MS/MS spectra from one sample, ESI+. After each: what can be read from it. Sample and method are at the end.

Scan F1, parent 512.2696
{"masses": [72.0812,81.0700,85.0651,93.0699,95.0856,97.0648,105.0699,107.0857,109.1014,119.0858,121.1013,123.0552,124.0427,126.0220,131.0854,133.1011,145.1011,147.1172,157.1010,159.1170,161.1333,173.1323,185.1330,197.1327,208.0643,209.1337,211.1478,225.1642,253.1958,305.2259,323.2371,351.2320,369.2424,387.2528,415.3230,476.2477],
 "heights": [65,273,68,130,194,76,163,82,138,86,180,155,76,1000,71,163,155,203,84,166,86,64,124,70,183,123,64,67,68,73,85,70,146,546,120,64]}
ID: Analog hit: (((3a,4b,7a)-3,4,7-trihydroxy-24-oxocholan-24-yl)amino)ethanesulfonic acid | CC(CCC(=O)NCCS(=O)(=O)O)C1CCC2C3C(O)CC4C(O)C(O)CCC4(C)C3CCC12C | [M+H-2H2O]+ | delta +31.9898 | +O2. (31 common, 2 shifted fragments) Ion formula C26H42NO7S+. Treat the relationship as a lead only. tR 236 s.
Fragment ions: m/z 81.0700 C6H9+ | m/z 85.0651 C5H9O+ | m/z 93.0699 C7H9+ | m/z 95.0856 C7H11+ | m/z 105.0699 C8H9+ | m/z 107.0857 C8H11+ | m/z 109.1014 C8H13+ | m/z 119.0858 C9H11+ | m/z 121.1013 C9H13+ | m/z 126.0220 C2H8NO3S+ | m/z 131.0854 C10H11+ | m/z 133.1011 C10H13+ | m/z 145.1011 C11H13+ | m/z 147.1172 C11H15+ | m/z 157.1010 C12H13+ | m/z 159.1170 C12H15+ | m/z 161.1333 C12H17+ | m/z 173.1323 C13H17+ | m/z 185.1330 C14H17+ | m/z 197.1327 C15H17+ | m/z 208.0643 C7H14NO4S+ | m/z 209.1337 C16H17+ | m/z 211.1478 C16H19+ | m/z 225.1642 C17H21+ | m/z 351.2320 C24H31O2+ (loss of C2H11NO5S) | m/z 369.2424 C24H33O3+ (loss of C2H9NO4S)

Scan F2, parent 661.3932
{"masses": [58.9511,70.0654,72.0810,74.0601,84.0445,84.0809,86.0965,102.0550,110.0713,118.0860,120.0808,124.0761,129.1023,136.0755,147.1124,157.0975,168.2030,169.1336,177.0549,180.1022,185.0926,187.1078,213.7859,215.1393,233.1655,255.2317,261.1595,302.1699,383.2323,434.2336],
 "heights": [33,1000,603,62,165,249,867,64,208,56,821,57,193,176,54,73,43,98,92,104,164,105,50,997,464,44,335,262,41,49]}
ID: C33H53N6O8+; most likely C33H52N6O8 as [M+H]+. No structure assigned. Likely class: Polypeptides. tR 202 s.
Fragment ions: m/z 70.0654 C4H8N+ | m/z 72.0810 C4H10N+ | m/z 74.0601 C3H8NO+ | m/z 84.0445 C4H6NO+ | m/z 84.0809 C5H10N+ | m/z 86.0965 C5H12N+ | m/z 102.0550 C4H8NO2+ | m/z 110.0713 C5H8N3+ | m/z 118.0860 C5H12NO2+ | m/z 120.0808 C8H10N+ | m/z 124.0761 C7H10NO+ | m/z 129.1023 C6H13N2O+ | m/z 136.0755 C8H10NO+ | m/z 147.1124 C6H15N2O2+ | m/z 157.0975 C7H13N2O2+ | m/z 169.1336 C9H17N2O+ | m/z 177.0549 C10H9O3+ | m/z 180.1022 C10H14NO2+ | m/z 185.0926 C8H13N2O3+ | m/z 187.1078 C8H15N2O3+ | m/z 215.1393 C10H19N2O3+ | m/z 233.1655 C14H21N2O+ | m/z 255.2317 C16H31O2+ | m/z 261.1595 C15H21N2O2+ | m/z 383.2323 C23H31N2O3+
Possible structures for C33H52N6O8 [M+H]+ (probability): 0.14 CC(C)CC(NC(=O)C(N)Cc1ccccc1)C(=O)NC(C(=O)NC(CO)C(=O)N1CCCC1C(=O)NC(C(=O)O)C(C)C)C(C)C (in silico) | 0.86 other

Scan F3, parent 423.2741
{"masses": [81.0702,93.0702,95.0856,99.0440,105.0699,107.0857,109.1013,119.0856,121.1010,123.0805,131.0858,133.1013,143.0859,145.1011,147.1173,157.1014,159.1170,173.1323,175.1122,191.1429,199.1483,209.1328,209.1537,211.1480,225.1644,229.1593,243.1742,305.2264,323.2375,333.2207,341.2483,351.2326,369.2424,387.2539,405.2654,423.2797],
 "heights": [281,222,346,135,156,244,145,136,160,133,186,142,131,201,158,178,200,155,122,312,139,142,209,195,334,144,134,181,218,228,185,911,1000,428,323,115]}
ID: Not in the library, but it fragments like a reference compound (CC(CCC(=O)O)C1CCC2C3C(=O)C(O)C4CC(O)CCC4(C)C3CCC12C) offset by +15.9949 = +O. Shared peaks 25, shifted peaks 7. That gives C24H38O6 ([M+H]+). The scaffold is a hypothesis. tR 236 s.
Fragment ions: m/z 81.0702 C6H9+ | m/z 93.0702 C7H9+ | m/z 95.0856 C7H11+ | m/z 105.0699 C8H9+ | m/z 107.0857 C8H11+ | m/z 109.1013 C8H13+ | m/z 119.0856 C9H11+ | m/z 121.1010 C9H13+ | m/z 123.0805 C8H11O+ | m/z 131.0858 C10H11+ | m/z 133.1013 C10H13+ | m/z 143.0859 C11H11+ | m/z 145.1011 C11H13+ | m/z 147.1173 C11H15+ | m/z 157.1014 C12H13+ | m/z 159.1170 C12H15+ | m/z 173.1323 C13H17+ | m/z 175.1122 C12H15O+ | m/z 199.1483 C15H19+ | m/z 211.1480 C16H19+ | m/z 225.1644 C17H21+ (loss of C7H18O6) | m/z 229.1593 C16H21O+ (loss of C8H18O5) | m/z 323.2375 C23H31O+ (loss of CH8O5) | m/z 333.2207 C24H29O+ (loss of H10O5) | m/z 341.2483 C23H33O2+ (loss of CH6O4) | m/z 351.2326 C24H31O2+ (loss of H8O4) | m/z 369.2424 C24H33O3+ (loss of 3 H2O) | m/z 387.2539 C24H35O4+ (loss of 2 H2O) | m/z 405.2654 C24H37O5+ (loss of H2O)

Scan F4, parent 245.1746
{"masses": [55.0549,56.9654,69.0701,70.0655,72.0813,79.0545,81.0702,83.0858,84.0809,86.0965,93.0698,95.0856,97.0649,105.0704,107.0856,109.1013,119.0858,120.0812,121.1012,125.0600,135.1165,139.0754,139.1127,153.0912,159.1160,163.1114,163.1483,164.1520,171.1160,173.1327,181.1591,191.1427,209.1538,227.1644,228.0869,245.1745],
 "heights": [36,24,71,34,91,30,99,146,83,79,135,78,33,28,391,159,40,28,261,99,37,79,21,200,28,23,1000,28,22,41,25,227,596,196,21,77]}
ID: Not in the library, but it fragments like 3-hydroxylauric acid (CCCCCCCCCC(O)CC(=O)O) offset by +27.9949 = +CO. 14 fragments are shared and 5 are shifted. That gives C13H24O4 ([M+H]+). The formula is firmer than the structure. tR 175 s.
Fragment ions: m/z 79.0545 C6H7+ (loss of C7H18O4) | m/z 81.0702 C6H9+ (loss of C7H16O4) | m/z 83.0858 C6H11+ (loss of C7H14O4) | m/z 93.0698 C7H9+ (loss of C6H16O4) | m/z 95.0856 C7H11+ (loss of C6H14O4) | m/z 97.0649 C6H9O+ (loss of C7H16O3) | m/z 105.0704 C8H9+ (loss of C5H16O4) | m/z 107.0856 C8H11+ (loss of C5H14O4) | m/z 109.1013 C8H13+ (loss of C5H12O4) | m/z 121.1012 C9H13+ (loss of C4H12O4) | m/z 125.0600 C7H9O2+ (loss of C6H16O2) | m/z 135.1165 C10H15+ (loss of C3H10O4) | m/z 139.1127 C9H15O+ (loss of C4H10O3) | m/z 163.1114 C11H15O+ (loss of C2H10O3) | m/z 163.1483 C12H19+ (loss of CH6O4) | m/z 181.1591 C12H21O+ (loss of CH2O2 + H2O) | m/z 191.1427 C13H19O+ (loss of 3 H2O) | m/z 209.1538 C13H21O2+ (loss of 2 H2O) | m/z 227.1644 C13H23O3+ (loss of H2O) | m/z 245.1745 C13H25O4+ (precursor)

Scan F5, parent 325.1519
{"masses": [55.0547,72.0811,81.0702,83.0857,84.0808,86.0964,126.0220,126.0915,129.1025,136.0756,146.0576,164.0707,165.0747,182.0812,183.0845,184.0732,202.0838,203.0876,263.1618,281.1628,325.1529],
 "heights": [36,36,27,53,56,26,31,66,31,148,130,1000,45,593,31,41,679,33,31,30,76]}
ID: Composition C17H22N2NaO3+; not identified further. Another ion of the same compound would help confirm this. tR 189 s.
Fragment ions: m/z 83.0857 C6H11+ | m/z 84.0808 C5H10N+ | m/z 126.0915 C7H12NO+ (loss of C10H10NNaO2) | m/z 136.0756 C8H10NO+ (loss of C9H12NNaO2) | m/z 146.0576 C7H9NNaO+ (loss of C10H13NO2) | m/z 164.0707 C9H10NO2+ (loss of C8H12NNaO) | m/z 182.0812 C9H12NO3+ (loss of C8H10NNa) | m/z 184.0732 C10H11NNaO+ (loss of C7H11NO2) | m/z 202.0838 C10H13NNaO2+ (loss of C7H9NO) | m/z 325.1529 C17H22N2NaO3+ (precursor)

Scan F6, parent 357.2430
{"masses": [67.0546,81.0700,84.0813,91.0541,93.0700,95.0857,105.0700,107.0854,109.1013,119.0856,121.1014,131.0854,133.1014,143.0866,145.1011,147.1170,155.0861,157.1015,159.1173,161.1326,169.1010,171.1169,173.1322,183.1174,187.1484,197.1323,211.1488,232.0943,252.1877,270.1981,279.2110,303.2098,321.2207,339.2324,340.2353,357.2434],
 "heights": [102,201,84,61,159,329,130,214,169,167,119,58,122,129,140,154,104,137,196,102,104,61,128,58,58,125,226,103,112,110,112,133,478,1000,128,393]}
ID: Level 3: related to the [M+H]+ ion of 9-acetyl-17-hydroxy-10,14-dimethyl-20-oxahexacyclo[11.9.0.0<2,10>.0<4,9>.0<14, 19>.0<19,21>]docosane, CC(=O)C12CCCCC1CC1C3CC4OC45CC(O)CCC5(C)C3CCC12C, with -C2H6 (-30.0470 Da). (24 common, 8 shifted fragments) That gives C23H32O3 ([M+H]+). The formula is firmer than the structure. tR 226 s.
Fragment ions: m/z 67.0546 C5H7+ | m/z 81.0700 C6H9+ | m/z 91.0541 C7H7+ | m/z 93.0700 C7H9+ | m/z 95.0857 C7H11+ | m/z 105.0700 C8H9+ | m/z 107.0854 C8H11+ | m/z 109.1013 C8H13+ | m/z 119.0856 C9H11+ | m/z 121.1014 C9H13+ | m/z 131.0854 C10H11+ | m/z 133.1014 C10H13+ | m/z 143.0866 C11H11+ | m/z 145.1011 C11H13+ | m/z 147.1170 C11H15+ | m/z 155.0861 C12H11+ | m/z 157.1015 C12H13+ | m/z 159.1173 C12H15+ (loss of C11H18O3) | m/z 161.1326 C12H17+ (loss of C11H16O3) | m/z 169.1010 C13H13+ (loss of C10H20O3) | m/z 171.1169 C13H15+ (loss of C10H18O3) | m/z 173.1322 C13H17+ (loss of C10H16O3) | m/z 183.1174 C14H15+ (loss of C9H18O3) | m/z 187.1484 C14H19+ (loss of C9H14O3) | m/z 197.1323 C15H17+ (loss of C8H16O3) | m/z 211.1488 C16H19+ (loss of C7H14O3) | m/z 279.2110 C21H27+ (loss of C2H6O3) | m/z 303.2098 C23H27+ (loss of 3 H2O) | m/z 321.2207 C23H29O+ (loss of 2 H2O) | m/z 339.2324 C23H31O2+ (loss of H2O) | m/z 357.2434 C23H33O3+ (precursor)

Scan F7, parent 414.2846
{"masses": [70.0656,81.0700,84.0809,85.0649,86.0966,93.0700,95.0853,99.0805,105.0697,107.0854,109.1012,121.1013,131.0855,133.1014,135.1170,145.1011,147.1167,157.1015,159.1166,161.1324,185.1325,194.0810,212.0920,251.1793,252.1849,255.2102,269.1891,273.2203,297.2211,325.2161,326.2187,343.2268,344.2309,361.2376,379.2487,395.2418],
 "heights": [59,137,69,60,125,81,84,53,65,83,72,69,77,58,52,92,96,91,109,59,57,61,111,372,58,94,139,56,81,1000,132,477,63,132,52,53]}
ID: C22H40NO6+; most likely C22H36O6 as [M+NH4]+. No structure assigned. Likely class: Steroids and steroid derivatives. tR 212 s.
Fragment ions: m/z 81.0700 C6H9+ | m/z 85.0649 C5H9O+ | m/z 93.0700 C7H9+ | m/z 95.0853 C7H11+ | m/z 99.0805 C6H11O+ | m/z 105.0697 C8H9+ | m/z 107.0854 C8H11+ | m/z 109.1012 C8H13+ | m/z 121.1013 C9H13+ | m/z 131.0855 C10H11+ | m/z 133.1014 C10H13+ | m/z 135.1170 C10H15+ | m/z 145.1011 C11H13+ | m/z 147.1167 C11H15+ | m/z 157.1015 C12H13+ | m/z 159.1166 C12H15+ | m/z 161.1324 C12H17+ | m/z 185.1325 C14H17+ | m/z 194.0810 C10H12NO3+ | m/z 212.0920 C10H14NO4+ | m/z 251.1793 C19H23+ (loss of C3H17NO6) | m/z 255.2102 C19H27+ (loss of C3H13NO6) | m/z 269.1891 C19H25O+ (loss of C3H15NO5) | m/z 273.2203 C19H29O+ (loss of C3H11NO5) | m/z 297.2211 C21H29O+ (loss of CH11NO5) | m/z 325.2161 C22H29O2+ (loss of H11NO4) | m/z 343.2268 C22H31O3+ (loss of H9NO3) | m/z 361.2376 C22H33O4+ (loss of 2 H2O + NH3) | m/z 379.2487 C22H35O5+ (loss of H2O + NH3)

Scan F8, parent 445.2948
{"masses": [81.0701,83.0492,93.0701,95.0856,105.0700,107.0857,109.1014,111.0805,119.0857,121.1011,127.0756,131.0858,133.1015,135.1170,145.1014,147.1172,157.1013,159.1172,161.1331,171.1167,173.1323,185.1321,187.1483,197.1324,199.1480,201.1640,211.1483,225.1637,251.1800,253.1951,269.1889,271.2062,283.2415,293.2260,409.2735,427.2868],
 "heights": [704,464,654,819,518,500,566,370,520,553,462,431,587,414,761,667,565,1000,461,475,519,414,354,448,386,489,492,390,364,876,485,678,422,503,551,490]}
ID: Composition C27H41O5+; not identified further. tR 234 s.
Fragment ions: m/z 81.0701 C6H9+ | m/z 83.0492 C5H7O+ | m/z 93.0701 C7H9+ | m/z 95.0856 C7H11+ | m/z 105.0700 C8H9+ | m/z 107.0857 C8H11+ | m/z 109.1014 C8H13+ | m/z 111.0805 C7H11O+ | m/z 119.0857 C9H11+ | m/z 121.1011 C9H13+ | m/z 127.0756 C7H11O2+ | m/z 131.0858 C10H11+ | m/z 133.1015 C10H13+ | m/z 135.1170 C10H15+ | m/z 145.1014 C11H13+ | m/z 147.1172 C11H15+ | m/z 157.1013 C12H13+ | m/z 159.1172 C12H15+ | m/z 161.1331 C12H17+ | m/z 171.1167 C13H15+ | m/z 173.1323 C13H17+ | m/z 185.1321 C14H17+ | m/z 187.1483 C14H19+ | m/z 197.1324 C15H17+ | m/z 199.1480 C15H19+ | m/z 201.1640 C15H21+ | m/z 211.1483 C16H19+ | m/z 225.1637 C17H21+ | m/z 251.1800 C19H23+ (loss of C8H18O5) | m/z 253.1951 C19H25+ (loss of C8H16O5) | m/z 269.1889 C19H25O+ (loss of C8H16O4) | m/z 271.2062 C19H27O+ (loss of C8H14O4) | m/z 283.2415 C21H31+ (loss of C6H10O5) | m/z 293.2260 C22H29+ (loss of C5H12O5) | m/z 409.2735 C27H37O3+ (loss of 2 H2O)

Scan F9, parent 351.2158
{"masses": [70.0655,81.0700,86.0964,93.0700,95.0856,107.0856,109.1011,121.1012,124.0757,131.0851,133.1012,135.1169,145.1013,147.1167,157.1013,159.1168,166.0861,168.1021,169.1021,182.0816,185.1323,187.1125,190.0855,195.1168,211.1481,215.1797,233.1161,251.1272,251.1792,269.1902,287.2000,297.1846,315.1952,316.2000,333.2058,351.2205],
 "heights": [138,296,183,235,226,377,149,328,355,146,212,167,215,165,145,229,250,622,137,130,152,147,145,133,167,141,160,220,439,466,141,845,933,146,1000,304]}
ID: Level 4: C20H31O5+. tR 197 s.
Fragment ions: m/z 81.0700 C6H9+ | m/z 93.0700 C7H9+ | m/z 95.0856 C7H11+ | m/z 107.0856 C8H11+ | m/z 109.1011 C8H13+ | m/z 121.1012 C9H13+ | m/z 131.0851 C10H11+ | m/z 133.1012 C10H13+ | m/z 135.1169 C10H15+ | m/z 145.1013 C11H13+ | m/z 147.1167 C11H15+ | m/z 157.1013 C12H13+ (loss of C8H18O5) | m/z 159.1168 C12H15+ (loss of C8H16O5) | m/z 169.1021 C13H13+ (loss of C7H18O5) | m/z 185.1323 C14H17+ (loss of C6H14O5) | m/z 187.1125 C13H15O+ (loss of C7H16O4) | m/z 215.1797 C16H23+ (loss of C4H8O5) | m/z 251.1272 C14H19O4+ (loss of C6H12O) | m/z 251.1792 C19H23+ (loss of CH8O5) | m/z 269.1902 C19H25O+ (loss of CH6O4) | m/z 287.2000 C19H27O2+ (loss of CH2O2 + H2O) | m/z 297.1846 C20H25O2+ (loss of 3 H2O) | m/z 315.1952 C20H27O3+ (loss of 2 H2O) | m/z 333.2058 C20H29O4+ (loss of H2O) | m/z 351.2205 C20H31O5+ (precursor)

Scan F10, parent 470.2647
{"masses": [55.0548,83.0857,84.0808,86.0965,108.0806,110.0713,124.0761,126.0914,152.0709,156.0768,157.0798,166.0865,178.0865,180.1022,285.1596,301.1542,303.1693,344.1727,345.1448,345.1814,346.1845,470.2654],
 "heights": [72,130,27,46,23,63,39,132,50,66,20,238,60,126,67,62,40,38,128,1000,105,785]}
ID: Composition C26H36N3O5+; not identified further. May be an in-source fragment. tR 217 s.
Fragment ions: m/z 55.0548 C4H7+ | m/z 83.0857 C6H11+ | m/z 86.0965 C5H12N+ | m/z 110.0713 C5H8N3+ | m/z 126.0914 C7H12NO+ | m/z 152.0709 C8H10NO2+ | m/z 156.0768 C6H10N3O2+ | m/z 166.0865 C9H12NO2+ | m/z 178.0865 C10H12NO2+ | m/z 180.1022 C10H14NO2+ | m/z 285.1596 C17H21N2O2+ (loss of C9H15NO3) | m/z 301.1542 C17H21N2O3+ (loss of C9H15NO2) | m/z 345.1448 C18H21N2O5+ (loss of C8H15N) | m/z 345.1814 C19H25N2O4+ (loss of C7H11NO) | m/z 470.2654 C26H36N3O5+ (precursor)

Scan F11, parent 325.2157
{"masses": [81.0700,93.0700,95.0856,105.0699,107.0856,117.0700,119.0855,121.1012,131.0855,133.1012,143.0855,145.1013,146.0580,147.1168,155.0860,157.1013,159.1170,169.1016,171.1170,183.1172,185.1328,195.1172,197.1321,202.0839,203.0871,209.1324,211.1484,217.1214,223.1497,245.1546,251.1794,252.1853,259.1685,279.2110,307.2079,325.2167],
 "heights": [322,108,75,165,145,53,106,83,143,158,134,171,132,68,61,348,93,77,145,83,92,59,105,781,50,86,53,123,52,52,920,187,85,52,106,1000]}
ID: Composition C22H29O2+; not identified further. tR 210 s.
Fragment ions: m/z 81.0700 C6H9+ | m/z 93.0700 C7H9+ | m/z 95.0856 C7H11+ | m/z 105.0699 C8H9+ | m/z 107.0856 C8H11+ | m/z 117.0700 C9H9+ | m/z 119.0855 C9H11+ | m/z 121.1012 C9H13+ | m/z 131.0855 C10H11+ (loss of C12H18O2) | m/z 133.1012 C10H13+ (loss of C12H16O2) | m/z 143.0855 C11H11+ (loss of C11H18O2) | m/z 145.1013 C11H13+ (loss of C11H16O2) | m/z 147.1168 C11H15+ (loss of C11H14O2) | m/z 155.0860 C12H11+ (loss of C10H18O2) | m/z 157.1013 C12H13+ (loss of C10H16O2) | m/z 159.1170 C12H15+ (loss of C10H14O2) | m/z 169.1016 C13H13+ (loss of C9H16O2) | m/z 171.1170 C13H15+ (loss of C9H14O2) | m/z 183.1172 C14H15+ (loss of C8H14O2) | m/z 185.1328 C14H17+ (loss of C8H12O2) | m/z 195.1172 C15H15+ (loss of C7H14O2) | m/z 197.1321 C15H17+ (loss of C7H12O2) | m/z 209.1324 C16H17+ (loss of C6H12O2) | m/z 211.1484 C16H19+ (loss of C6H10O2) | m/z 217.1214 C14H17O2+ (loss of C8H12) | m/z 245.1546 C16H21O2+ (loss of C6H8) | m/z 251.1794 C19H23+ (loss of C3H6O2) | m/z 259.1685 C17H23O2+ (loss of C5H6) | m/z 279.2110 C21H27+ (loss of CH2O2) | m/z 325.2167 C22H29O2+ (precursor)
Possible structures for C22H32O4 [M+H-2H2O]+ (probability): 0.10 CC(C(=O)O)C1CCC2C3C=CC4=CC(O)CCC4(C)C3CC(O)C12C (in silico) | 0.90 other

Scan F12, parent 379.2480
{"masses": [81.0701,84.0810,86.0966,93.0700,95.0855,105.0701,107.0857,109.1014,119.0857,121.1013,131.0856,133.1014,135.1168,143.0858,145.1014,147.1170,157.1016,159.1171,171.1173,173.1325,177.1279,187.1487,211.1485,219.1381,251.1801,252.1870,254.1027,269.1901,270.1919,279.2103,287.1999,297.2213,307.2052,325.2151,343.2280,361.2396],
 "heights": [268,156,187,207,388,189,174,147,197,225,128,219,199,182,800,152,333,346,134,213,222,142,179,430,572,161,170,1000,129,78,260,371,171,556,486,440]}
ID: Formula only (level 4): ion C22H35O5+; adduct uncertain. tR 217 s.
Fragment ions: m/z 81.0701 C6H9+ | m/z 93.0700 C7H9+ | m/z 95.0855 C7H11+ | m/z 105.0701 C8H9+ | m/z 107.0857 C8H11+ | m/z 109.1014 C8H13+ | m/z 119.0857 C9H11+ | m/z 121.1013 C9H13+ | m/z 131.0856 C10H11+ | m/z 133.1014 C10H13+ | m/z 135.1168 C10H15+ | m/z 143.0858 C11H11+ | m/z 145.1014 C11H13+ | m/z 147.1170 C11H15+ | m/z 157.1016 C12H13+ | m/z 159.1171 C12H15+ | m/z 171.1173 C13H15+ | m/z 173.1325 C13H17+ | m/z 177.1279 C12H17O+ | m/z 187.1487 C14H19+ (loss of C8H16O5) | m/z 219.1381 C14H19O2+ (loss of C8H16O3) | m/z 251.1801 C19H23+ (loss of C3H12O5) | m/z 252.1870 C19H24+• | m/z 269.1901 C19H25O+ (loss of C3H10O4) | m/z 279.2103 C21H27+ (loss of CH8O5) | m/z 287.1999 C19H27O2+ (loss of C3H8O3) | m/z 297.2213 C21H29O+ (loss of CH6O4) | m/z 307.2052 C22H27O+ (loss of H8O4) | m/z 325.2151 C22H29O2+ (loss of 3 H2O) | m/z 343.2280 C22H31O3+ (loss of 2 H2O)

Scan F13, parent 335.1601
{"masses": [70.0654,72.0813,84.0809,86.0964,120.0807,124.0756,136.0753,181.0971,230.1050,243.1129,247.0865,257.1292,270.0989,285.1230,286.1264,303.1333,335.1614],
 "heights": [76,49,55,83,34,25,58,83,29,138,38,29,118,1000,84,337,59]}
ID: C17H23N2O5+; most likely C17H22N2O5 as [M+H]+. No structure assigned. tR 165 s.
Fragment ions: m/z 70.0654 C4H8N+ | m/z 72.0813 C4H10N+ | m/z 84.0809 C5H10N+ | m/z 86.0964 C5H12N+ | m/z 136.0753 C8H10NO+ (loss of C9H13NO4) | m/z 181.0971 C9H13N2O2+ (loss of C8H10O3) | m/z 243.1129 C14H15N2O2+ (loss of C3H8O3) | m/z 270.0989 C15H14N2O3+• | m/z 285.1230 C16H17N2O3+ (loss of CH6O2) | m/z 303.1333 C16H19N2O4+ (loss of CH4O) | m/z 335.1614 C17H23N2O5+ (precursor)

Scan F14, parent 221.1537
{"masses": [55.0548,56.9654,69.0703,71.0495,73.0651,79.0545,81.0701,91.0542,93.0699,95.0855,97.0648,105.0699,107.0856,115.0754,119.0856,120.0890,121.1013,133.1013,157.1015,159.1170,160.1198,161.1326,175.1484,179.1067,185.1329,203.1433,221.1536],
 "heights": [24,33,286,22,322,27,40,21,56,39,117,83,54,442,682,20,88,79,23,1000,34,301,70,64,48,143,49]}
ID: Composition C14H21O2+; not identified further. tR 176 s.
Fragment ions: m/z 69.0703 C5H9+ (loss of C9H12O2) | m/z 73.0651 C4H9O+ (loss of C10H12O) | m/z 93.0699 C7H9+ (loss of C7H12O2) | m/z 97.0648 C6H9O+ (loss of C8H12O) | m/z 105.0699 C8H9+ (loss of C6H12O2) | m/z 107.0856 C8H11+ (loss of C6H10O2) | m/z 115.0754 C6H11O2+ (loss of C8H10) | m/z 119.0856 C9H11+ (loss of C5H10O2) | m/z 121.1013 C9H13+ (loss of C5H8O2) | m/z 133.1013 C10H13+ (loss of C4H8O2) | m/z 159.1170 C12H15+ (loss of C2H6O2) | m/z 161.1326 C12H17+ (loss of C2H4O2) | m/z 175.1484 C13H19+ (loss of CH2O2) | m/z 179.1067 C11H15O2+ (loss of C3H6) | m/z 185.1329 C14H17+ (loss of 2 H2O) | m/z 203.1433 C14H19O+ (loss of H2O) | m/z 221.1536 C14H21O2+ (precursor)

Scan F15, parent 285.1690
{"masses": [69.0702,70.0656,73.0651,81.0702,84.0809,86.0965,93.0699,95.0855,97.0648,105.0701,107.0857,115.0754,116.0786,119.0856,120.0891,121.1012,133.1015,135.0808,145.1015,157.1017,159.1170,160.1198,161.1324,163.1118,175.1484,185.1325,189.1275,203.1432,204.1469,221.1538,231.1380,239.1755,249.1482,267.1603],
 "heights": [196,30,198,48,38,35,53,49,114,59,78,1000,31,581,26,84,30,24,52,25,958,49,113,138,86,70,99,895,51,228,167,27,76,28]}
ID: Composition C15H25O5+; not identified further. tR 177 s.
Fragment ions: m/z 69.0702 C5H9+ | m/z 73.0651 C4H9O+ | m/z 81.0702 C6H9+ | m/z 93.0699 C7H9+ (loss of C8H16O5) | m/z 95.0855 C7H11+ (loss of C8H14O5) | m/z 97.0648 C6H9O+ (loss of C9H16O4) | m/z 105.0701 C8H9+ (loss of C7H16O5) | m/z 107.0857 C8H11+ (loss of C7H14O5) | m/z 115.0754 C6H11O2+ (loss of C9H14O3) | m/z 119.0856 C9H11+ (loss of C6H14O5) | m/z 121.1012 C9H13+ (loss of C6H12O5) | m/z 145.1015 C11H13+ (loss of C4H12O5) | m/z 159.1170 C12H15+ (loss of C3H10O5) | m/z 161.1324 C12H17+ (loss of C3H8O5) | m/z 163.1118 C11H15O+ (loss of C4H10O4) | m/z 175.1484 C13H19+ (loss of C2H6O5) | m/z 185.1325 C14H17+ (loss of CH8O5) | m/z 189.1275 C13H17O+ (loss of C2H8O4) | m/z 203.1432 C14H19O+ (loss of CH6O4) | m/z 221.1538 C14H21O2+ (loss of CH2O2 + H2O) | m/z 231.1380 C15H19O2+ (loss of 3 H2O) | m/z 249.1482 C15H21O3+ (loss of 2 H2O)

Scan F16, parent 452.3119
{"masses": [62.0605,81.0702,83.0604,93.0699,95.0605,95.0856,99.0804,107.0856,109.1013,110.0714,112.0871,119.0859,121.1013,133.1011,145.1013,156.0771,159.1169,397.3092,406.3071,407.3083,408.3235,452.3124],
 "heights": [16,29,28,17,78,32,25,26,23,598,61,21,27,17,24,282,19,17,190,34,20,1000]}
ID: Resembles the [M+H-H2O]+ spectrum of His-CA (CC(CCC(=O)NC(Cc1c[nH]cn1)C(=O)O)C1CCC2C3C(O)CC4CC(O)CCC4(C)C3CC(O)C12C, m/z 528.3432); the precursor differs by -C6H4. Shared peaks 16, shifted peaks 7. Ion formula C24H42N3O5+. Treat the relationship as a lead only. tR 240 s.
Fragment ions: m/z 81.0702 C6H9+ | m/z 83.0604 C4H7N2+ | m/z 93.0699 C7H9+ | m/z 95.0605 C5H7N2+ | m/z 95.0856 C7H11+ | m/z 107.0856 C8H11+ | m/z 109.1013 C8H13+ | m/z 110.0714 C5H8N3+ | m/z 112.0871 C5H10N3+ | m/z 119.0859 C9H11+ | m/z 121.1013 C9H13+ | m/z 133.1011 C10H13+ | m/z 145.1013 C11H13+ | m/z 156.0771 C6H10N3O2+ | m/z 159.1169 C12H15+ | m/z 452.3124 C24H42N3O5+ (precursor)

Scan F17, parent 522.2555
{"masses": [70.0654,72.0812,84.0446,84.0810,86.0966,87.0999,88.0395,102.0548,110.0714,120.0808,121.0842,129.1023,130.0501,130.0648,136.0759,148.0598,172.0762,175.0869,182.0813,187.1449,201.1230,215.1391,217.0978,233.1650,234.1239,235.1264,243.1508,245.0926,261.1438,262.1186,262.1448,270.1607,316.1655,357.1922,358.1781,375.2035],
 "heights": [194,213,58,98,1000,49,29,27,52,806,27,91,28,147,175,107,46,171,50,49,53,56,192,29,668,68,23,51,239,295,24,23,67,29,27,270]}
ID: C24H36N5O8+; most likely C24H35N5O8 as [M+H]+. No structure assigned. tR 166 s.
Fragment ions: m/z 70.0654 C4H8N+ | m/z 72.0812 C4H10N+ | m/z 84.0446 C4H6NO+ | m/z 84.0810 C5H10N+ | m/z 86.0966 C5H12N+ | m/z 110.0714 C5H8N3+ | m/z 120.0808 C8H10N+ | m/z 129.1023 C6H13N2O+ | m/z 130.0648 C9H8N+ | m/z 136.0759 C8H10NO+ | m/z 148.0598 C5H10NO4+ | m/z 172.0762 C11H10NO+ | m/z 175.0869 C10H11N2O+ | m/z 182.0813 C9H12NO3+ | m/z 187.1449 C9H19N2O2+ | m/z 201.1230 C9H17N2O3+ | m/z 215.1391 C10H19N2O3+ | m/z 217.0978 C12H13N2O2+ | m/z 234.1239 C12H16N3O2+ | m/z 245.0926 C13H13N2O3+ | m/z 261.1438 C11H21N2O5+ | m/z 262.1186 C13H16N3O3+ | m/z 316.1655 C17H22N3O3+
Possible structures for C24H35N5O8 [M+H]+ (probability): 0.12 CC(C)CC(NC(=O)C(Cc1ccccc1)NC(=O)C(N)CC(N)=O)C(=O)NC(CCC(=O)O)C(=O)O (in silico) | 0.04 CCC(C)C(NC(=O)C(Cc1ccccc1)NC(=O)C(N)CC(N)=O)C(=O)NC(CCC(=O)O)C(=O)O (in silico) | 0.84 other

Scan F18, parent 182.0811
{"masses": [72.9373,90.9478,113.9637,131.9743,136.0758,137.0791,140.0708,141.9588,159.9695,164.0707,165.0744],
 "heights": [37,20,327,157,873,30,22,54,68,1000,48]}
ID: C9H12NO3+; most likely C9H11NO3 as [M+H]+. No structure assigned. tR 169 s.
Fragment ions: m/z 136.0758 C8H10NO+ (loss of CH2O2) | m/z 164.0707 C9H10NO2+ (loss of H2O)
